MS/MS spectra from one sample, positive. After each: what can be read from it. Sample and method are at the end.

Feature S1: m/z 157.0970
157.0965; 7 precursor,
151.9600; 12,
144.9656; 19,
139.0860; 4 C7H11N2O+ loss of H2O,
133.9496; 7,
126.9550; 14,
123.9653; 5,
115.0863; 100 C5H11N2O+ loss of C2H2O,
88.9521; 5,
70.0650; 15 C4H8N+ loss of C3H5NO2,
53.9393; 18
-> Ion C7H13N2O2+, likely [M+H]+ of C7H12N2O2; structure open. Confidence 0.94. tR 1.7 min.
Possible structures for C7H12N2O2 [M+H]+ (probability): CC(=O)NC1CCCNC1=O, p=0.10 | none of these, p=0.90

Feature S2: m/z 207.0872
207.0869; 100 precursor,
189.1016; 3,
137.0452; 77 C5H5N4O+ loss of C4H6O,
71.0489; 30 C4H7O+
-> Ion formula C9H11N4O2+; adduct and structure open. Likely class: Imidazopyrimidines. Confidence 1.00. tR 2.5 min.

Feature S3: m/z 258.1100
258.1098; 20 precursor,
184.0732; 9 C5H15NO4P+ loss of C3H6O2,
124.9997; 10 C2H6O4P+,
104.1068; 100 C5H14NO+,
86.0963; 8 C5H12N+
-> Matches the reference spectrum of Glycero-3-phosphocholine. Formula C8H20NO6P, ion [M+H]+, structure C[N+](C)(C)CCOP(=O)([O-])OCC(O)CO. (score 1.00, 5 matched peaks). tR 1.0 min.

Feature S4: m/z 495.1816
477.1699; 6 C19H29N2O12+ loss of H2O,
292.1026; 11 C11H18NO8+,
287.1233; 4 C12H19N2O6+,
282.0957; 5 C13H16NO6+,
274.0914; 34 C11H16NO7+,
256.0807; 44 C11H14NO6+,
238.0695; 4 C11H12NO5+,
214.0702; 22 C9H12NO5+,
210.0755; 5 C10H12NO4+,
204.0862; 28 C8H14NO5+,
196.0605; 6 C9H10NO4+,
186.0755; 18 C8H12NO4+,
168.0651; 70 C8H10NO3+,
150.0543; 5 C8H8NO2+,
144.0651; 8 C6H10NO3+,
140.0701; 4 C7H10NO2+,
138.0546; 50 C7H8NO2+,
126.0547; 100 C6H8NO2+,
124.0389; 9 C6H6NO2+,
109.0281; 5 C6H5O2+,
108.0438; 5 C6H6NO+,
98.0598; 10 C5H8NO+,
96.0441; 11 C5H6NO+,
84.0442; 18 C4H6NO+,
60.0444; 5 C2H6NO+
-> Ion formula C19H31N2O13+; adduct and structure open. Likely class: Organooxygen compounds. Confidence 0.99. tR 1.4 min.

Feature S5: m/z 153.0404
153.0402; 100 precursor,
143.0489; 5,
136.0132; 2,
135.0801; 2,
130.0163; 2,
128.0449; 7,
125.0594; 2,
111.0801; 2,
111.0437; 3,
110.0345; 26 C4H4N3O+ loss of HNCO,
108.9608; 3,
107.0853; 2,
102.9478; 2,
102.0215; 1,
93.0694; 2,
74.9307; 2,
68.0493; 1
-> Ion C5H5N4O2+, likely [M+H]+ of C5H4N4O2; structure open. Confidence 0.94. tR 1.2 min.
Possible structures for C5H4N4O2 [M+H]+ (probability): Oxypurinol, O=c1nc2[nH][nH]cc-2c(=O)[nH]1, p=0.35 | 7,7a-dihydropyrazolo[3,4-d]pyrimidine-4,6-dione, O=C1NC(=O)C2=CN=NC2N1, p=0.04 | none of these, p=0.61

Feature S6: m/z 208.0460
208.0455; 100 precursor,
190.1216; 4,
184.9684; 7,
181.0348; 3 C6H5N4O3+ loss of HCN,
180.0508; 25 C6H6N5O2+ loss of CO,
165.0397; 4 C6H5N4O2+ loss of HNCO,
164.0559; 36 C6H6N5O+ loss of CO2,
149.0593; 3,
137.0453; 2 C5H5N4O+ loss of C2HNO2,
122.0345; 3 C5H4N3O+ loss of C2H2N2O2
-> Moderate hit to Pterin-6-carboxylic acid, Nc1nc(=O)c2nc(C(=O)O)cnc2[nH]1; C7H5N5O3 as [M+H]+. The formula is firmer than the structure. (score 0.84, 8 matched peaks). tR 2.0 min.

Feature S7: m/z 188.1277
188.1275; 13 precursor,
170.1170; 6 C9H16NO2+ loss of H2O,
130.0858; 100 C6H12NO2+ loss of C3H6O,
112.0753; 54 C6H10NO+ loss of C3H8O2,
84.0805; 11 C5H10N+,
83.0852; 10 C6H11+
-> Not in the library, but it fragments like 1-Acetylpiperidine-4-carboxylic acid (CC(=O)N1CCC(C(=O)O)CC1) offset by +16.0313 = +CH4. Ion C9H18NO3+, neutral C9H17NO3. Treat the relationship as a lead only. tR 2.2 min.

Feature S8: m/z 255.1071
237.0611; 9,
219.0504; 14,
207.0512; 27,
191.0557; 15,
163.0597; 19 C6H11O5+ loss of C3H8O3,
145.0491; 32 C6H9O4+,
127.0387; 24 C6H7O3+,
123.0550; 89,
115.0388; 6 C5H7O3+,
93.0544; 61 C3H9O3+,
91.0388; 100 C3H7O3+,
85.0282; 79 C4H5O2+,
75.0440; 35 C3H7O2+,
73.0283; 37 C3H5O2+,
69.0334; 4 C4H5O+,
61.0285; 49 C2H5O2+,
57.0337; 37 C3H5O+
-> Ion C9H19O8+, likely [M+H]+ of C9H18O8; structure open. Likely class: Glycerolipids. Confidence 0.97. tR 1.1 min.
Possible structures for C9H18O8 [M+H]+ (probability): OCC(O)COC1OC(CO)C(O)C(O)C1O, p=0.45 | 2-(alpha-galactosyl)glycerol, OCC(CO)OC1OC(CO)C(O)C(O)C1O, p=0.22 | OCC(CO)OC1(O)COC(CO)C(O)C1O, p=0.05 | none of these, p=0.28

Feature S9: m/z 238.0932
238.0921; 100 precursor,
220.0823; 68 C9H10N5O2+ loss of H2O,
214.9219; 3,
203.0795; 3,
202.0719; 8 C9H8N5O+ loss of 2 H2O,
193.0722; 3 C8H9N4O2+ loss of CH3NO,
192.0873; 15 C8H10N5O+ loss of CH2O2,
190.0718; 10 C8H8N5O+ loss of CH4O2,
178.0719; 33 C7H8N5O+ loss of C2H4O2,
176.0561; 6 C7H6N5O+ loss of C2H6O2,
165.0763; 3 C7H9N4O+ loss of C2H3NO2
-> Ion C9H12N5O3+, likely [M+H]+ of C9H11N5O3; structure open. Likely class: Pteridines and derivatives. Confidence 0.97. tR 1.5 min.
Possible structures for C9H11N5O3 [M+H]+ (probability): Biopterin, CC(O)C(O)c1cnc2[nH]c(=N)nc(O)c2n1, p=0.25 | 2-amino-6-(2,3-dihydroxypropyl)-3H-pteridin-4-one, Nc1nc2ncc(CC(O)CO)nc2c(=O)[nH]1 (in silico), p=0.06 | none of these, p=0.69

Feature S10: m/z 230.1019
230.1016; 45 precursor,
186.1055; 4,
184.0963; 100 C9H14NO3+ loss of CH2O2,
127.0321; 8,
72.0807; 13 C4H10N+,
70.0650; 8 C4H8N+,
55.0543; 5 C4H7+
-> Ion formula C10H16NO5+; adduct and structure open. Likely class: Carboxylic acids and derivatives. Confidence 1.00. tR 2.1 min.

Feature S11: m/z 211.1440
211.1436; 100 precursor,
205.9253; 5,
193.1329; 22 C11H17N2O+ loss of H2O,
193.1043; 3,
187.9150; 4,
179.1177; 1 C10H15N2O+ loss of CH4O,
166.0864; 2 C9H12NO2+ loss of C2H7N,
165.0904; 2 C10H13O2+ loss of CH6N2,
155.9747; 3,
151.1226; 14 C9H15N2+ loss of C2H4O2,
151.0857; 2 C8H11N2O+ loss of C3H8O,
148.9767; 15,
130.9662; 6,
125.9607; 3,
124.0993; 8,
124.0754; 3 C7H10NO+ loss of C4H9NO,
123.0914; 16 C7H11N2+ loss of C4H8O2,
121.1009; 1 C9H13+ loss of C2H6N2O2,
109.1007; 2 C8H13+,
109.0644; 2 C7H9O+,
107.9498; 1,
107.0848; 1 C8H11+,
97.0646; 6 C6H9O+,
96.0802; 2 C6H10N+,
95.0851; 2 C7H11+,
95.0487; 1 C6H7O+,
93.0694; 2 C7H9+,
89.9391; 1,
88.0753; 1 C4H10NO+,
85.0757; 1 C4H9N2+,
81.0695; 3 C6H9+,
71.0491; 4 C4H7O+,
70.0651; 4 C4H8N+,
69.0698; 2 C5H9+,
67.0542; 1 C5H7+,
64.0561; 2
-> Ion formula C11H19N2O2+; adduct and structure open. Confidence 0.97. tR 2.6 min.

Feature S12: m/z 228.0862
228.0842; 30 precursor,
210.1491; 6,
210.1127; 7,
205.0031; 26,
200.0913; 84 C9H14NO4+ loss of CO,
182.0808; 100 C9H12NO3+ loss of CH2O2,
154.0858; 60 C8H12NO2+ loss of C2H2O3,
138.0909; 4 C8H12NO+ loss of C2H2O4,
136.0755; 25 C8H10NO+ loss of C2H4O4,
128.0339; 69 C5H6NO3+,
108.0805; 10 C7H10N+,
100.0390; 32 C4H6NO2+,
94.0648; 9 C6H8N+,
84.0440; 9 C4H6NO+,
82.0285; 22 C4H4NO+,
72.0807; 96 C4H10N+,
59.0492; 7 C3H7O+,
55.0544; 13 C4H7+
-> Ion formula C10H14NO5+; adduct and structure open. Likely class: Carboxylic acids and derivatives. Confidence 1.00. tR 2.7 min.

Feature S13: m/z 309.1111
309.1102; 7 precursor,
246.0781; 5 C10H16NO4S+ loss of CH5NO2,
245.1125; 15 C10H17N2O5+ loss of CH4OS,
228.0860; 5 C10H14NO5+ loss of CH7NOS,
214.9885; 4,
182.0807; 15 C9H12NO3+,
180.0684; 76 C6H14NO3S+,
172.9954; 6,
166.0529; 18 C5H12NO3S+,
163.0418; 19 C6H11O3S+,
154.9845; 16,
136.9735; 5,
116.0703; 23 C5H10NO2+,
102.0549; 5 C4H8NO2+,
88.0390; 100 C3H6NO2+,
84.0441; 10 C4H6NO+,
75.0262; 9 C3H7S+,
74.0235; 11 C2H4NO2+,
56.0496; 16 C3H6N+
-> Ion C11H21N2O6S+, likely [M+H]+ of C11H20N2O6S; structure open. Likely class: Carboxylic acids and derivatives. Confidence 0.96. tR 1.4 min.

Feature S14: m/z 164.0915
164.0915; 100 precursor,
146.0809; 10 C6H12NO3+ loss of H2O,
118.0859; 93 C5H12NO2+ loss of CH2O2,
116.0703; 20,
102.0547; 4 C4H8NO2+ loss of C2H6O2,
100.0754; 8 C5H10NO+ loss of CH2O2 + H2O,
74.0598; 8 C3H8NO+ loss of C3H6O3,
73.0283; 7,
56.0496; 5 C3H6N+
-> C6H13NO4, [M+H]+: Bicine or an isomer (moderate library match). O=C(O)CN(CCO)CCO Could also be CC(NCC(O)CO)C(=O)O. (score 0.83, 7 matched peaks). tR 1.1 min.

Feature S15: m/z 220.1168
220.1155; 21 precursor,
202.1219; 10,
202.1057; 31,
184.0956; 22 C9H14NO3+ loss of 2 H2O,
155.9737; 5,
142.0853; 9 C7H12NO2+ loss of C2H6O3,
124.0748; 11 C7H10NO+ loss of C2H8O4,
116.0333; 16 C4H6NO3+ from *C(=O)NCCC(=O)O,
103.0745; 9 C5H11O2+ from *C(O)C(C)(C)CO,
98.0229; 7 C4H4NO2+,
90.0543; 100 C3H8NO2+,
85.0641; 8 C5H9O+,
84.9591; 10,
72.0439; 10 C3H6NO+
-> [M+H]+ of pantothenic acid (C9H17NO5); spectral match. CC(C)(CO)C(O)C(=O)NCCC(=O)O. tR 2.5 min.

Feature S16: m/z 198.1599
198.1598; 100 precursor,
174.9855; 1,
152.0699; 2,
114.0911; 11 C6H12NO+ loss of C4H8N2,
99.0914; 1 C5H11N2+ loss of C5H9NO,
85.0758; 17 C4H9N2+,
72.0807; 2 C4H10N+,
72.0441; 2 C3H6NO+
-> Ion formula C10H20N3O+; adduct and structure open. Confidence 0.99. tR 1.5 min.

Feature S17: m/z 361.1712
272.1229; 11 C11H18N3O5+ loss of C3H7NO2,
232.1288; 15 C9H18N3O4+,
227.1025; 4 C10H15N2O4+,
201.0865; 53 C8H13N2O4+,
183.0762; 13 C8H11N2O3+,
161.0918; 41 C6H13N2O3+,
155.0804; 7 C7H11N2O2+,
143.0811; 100 C6H11N2O2+,
130.0493; 8 C5H8NO3+,
115.0864; 71 C5H11N2O+,
90.0549; 7 C3H8NO2+,
84.0442; 7 C4H6NO+
-> Ion C14H25N4O7+, likely [M+H]+ of C14H24N4O7; structure open. Likely class: Carboxylic acids and derivatives. Confidence 0.99. tR 1.5 min.
Possible structures for C14H24N4O7 [M+H]+ (probability): CC(NC(=O)C(C)NC(=O)C(C)NC(=O)CCC(N)C(=O)O)C(=O)O (in silico), p=0.15 | none of these, p=0.85

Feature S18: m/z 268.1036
268.1028; 11 precursor,
220.8829; 5,
188.9241; 6,
136.0613; 100 C5H6N5+
-> Ion C10H14N5O4+, likely [M+H]+ of C10H13N5O4; structure open. Confidence 0.96. tR 1.2 min.
Possible structures for C10H13N5O4 [M+H]+ (probability): Adenosine, Nc1ncnc2c1ncn2C1OC(CO)C(O)C1O, p=0.38 | 2-(hydroxymethyl)-5-(2-imino-1H-purin-9-yl)oxolane-3,4-diol, N=c1nc2c(c[nH]1)ncn2C1OC(CO)C(O)C1O, p=0.04 | none of these, p=0.58

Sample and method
Source given for the study: environmental samples
Sample metadata: material: algae extract; extract: PPL solid-phase extraction; method: laboratory 16
Project: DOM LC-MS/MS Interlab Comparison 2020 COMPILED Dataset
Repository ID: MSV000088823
